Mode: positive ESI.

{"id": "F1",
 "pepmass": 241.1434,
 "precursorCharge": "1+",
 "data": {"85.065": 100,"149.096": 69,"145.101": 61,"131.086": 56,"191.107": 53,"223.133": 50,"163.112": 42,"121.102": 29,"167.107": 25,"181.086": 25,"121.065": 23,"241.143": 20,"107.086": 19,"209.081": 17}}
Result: Composition C13H21O4+; not identified further. Elutes at 226 s.

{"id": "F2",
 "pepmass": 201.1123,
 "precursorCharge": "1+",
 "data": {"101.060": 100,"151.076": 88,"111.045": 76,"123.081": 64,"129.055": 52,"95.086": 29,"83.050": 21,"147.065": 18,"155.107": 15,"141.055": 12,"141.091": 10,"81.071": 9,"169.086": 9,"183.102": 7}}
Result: Composition C10H17O4+; not identified further. Elutes at 229 s.

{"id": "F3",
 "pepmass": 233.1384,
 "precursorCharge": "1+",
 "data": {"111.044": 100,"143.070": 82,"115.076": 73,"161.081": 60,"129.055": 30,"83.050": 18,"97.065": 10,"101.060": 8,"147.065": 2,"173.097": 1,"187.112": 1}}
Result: C11H21O5+; most likely C11H20O5 as [M+H]+. No structure assigned. Elutes at 230 s.
Chance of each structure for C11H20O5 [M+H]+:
- 6-O-(4-hydroxybutyl) 1-O-methyl hexanedioate, COC(=O)CCCCC(=O)OCCCCO (0.26)
- 7-(4-hydroxybutoxy)-7-oxoheptanoic acid, O=C(O)CCCCCC(=O)OCCCCO (0.16)
- neopentyl glycol adipate, CC(C)(CO)COC(=O)CCCCC(=O)O (0.03)
- not listed (0.55)

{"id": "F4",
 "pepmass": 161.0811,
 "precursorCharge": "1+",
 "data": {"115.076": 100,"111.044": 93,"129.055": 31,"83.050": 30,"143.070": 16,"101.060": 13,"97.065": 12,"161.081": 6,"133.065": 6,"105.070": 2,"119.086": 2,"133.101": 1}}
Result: Composition C7H13O4+; not identified further. Possibly formed in the source. May be an in-source fragment of F3. Elutes at 230 s.

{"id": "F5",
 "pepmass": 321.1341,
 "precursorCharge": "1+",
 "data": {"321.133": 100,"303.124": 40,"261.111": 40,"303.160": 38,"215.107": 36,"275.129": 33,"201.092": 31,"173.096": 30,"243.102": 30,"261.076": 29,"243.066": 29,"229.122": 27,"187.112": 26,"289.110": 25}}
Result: Composition C17H21O6+; not identified further. Elutes at 231 s.

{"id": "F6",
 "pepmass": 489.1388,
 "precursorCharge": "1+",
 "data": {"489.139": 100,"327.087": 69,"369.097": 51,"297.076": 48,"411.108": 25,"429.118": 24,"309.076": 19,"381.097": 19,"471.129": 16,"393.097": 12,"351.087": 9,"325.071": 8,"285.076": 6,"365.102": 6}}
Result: C24H25O11+; most likely C24H24O11 as [M+H]+. No structure assigned. Likely class: Flavonoids. Elutes at 236 s.
Chance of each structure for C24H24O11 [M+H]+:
- COc1ccc(-c2cc(=O)c3c(O)cc(O)c(C4OC(CO)C(O)C(O)C4OC(C)=O)c3o2)cc1 (in silico) (0.15)
- not listed (0.85)

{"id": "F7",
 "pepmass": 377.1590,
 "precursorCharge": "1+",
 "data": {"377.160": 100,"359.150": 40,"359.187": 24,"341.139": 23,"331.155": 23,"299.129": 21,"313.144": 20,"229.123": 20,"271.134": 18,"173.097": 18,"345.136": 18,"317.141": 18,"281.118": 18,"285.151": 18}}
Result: Fragment formulas: 359.150 C20H23O6+, 341.139 C20H21O5+, 331.155 C19H23O5+. Composition C20H25O7+; not identified further. Elutes at 237 s.
Chance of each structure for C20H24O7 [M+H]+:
- Ailanthone, C=C1C(O)C2(O)OCC34C(CC5C(C)=CC(=O)C(O)C5(C)C23)OC(=O)CC14 (0.12)
- COC1=C(C=O)C2CC(=O)OC3CC4CCC(O)C(=O)C4(C)C(C1=O)C32C (in silico) (0.05)
- not listed (0.83)

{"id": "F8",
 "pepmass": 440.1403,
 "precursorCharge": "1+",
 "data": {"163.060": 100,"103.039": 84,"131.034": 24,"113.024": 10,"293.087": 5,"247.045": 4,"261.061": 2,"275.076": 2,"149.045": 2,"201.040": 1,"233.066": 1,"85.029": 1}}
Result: Assigned ions: 163.060 C6H11O5+, 131.034 C5H7O4+, 103.039 C4H7O3+. Composition C16H26NO13+; not identified further. Elutes at 237 s.

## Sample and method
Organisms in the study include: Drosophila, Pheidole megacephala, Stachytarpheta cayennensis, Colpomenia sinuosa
MS platform: Q Exactive
Preparation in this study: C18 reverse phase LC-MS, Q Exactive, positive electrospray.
Material: seawater dissolved organic matter
Latitude and longitude as deposited: 21.62 N, 158.01 W
Extract: methanol (100%)
Method: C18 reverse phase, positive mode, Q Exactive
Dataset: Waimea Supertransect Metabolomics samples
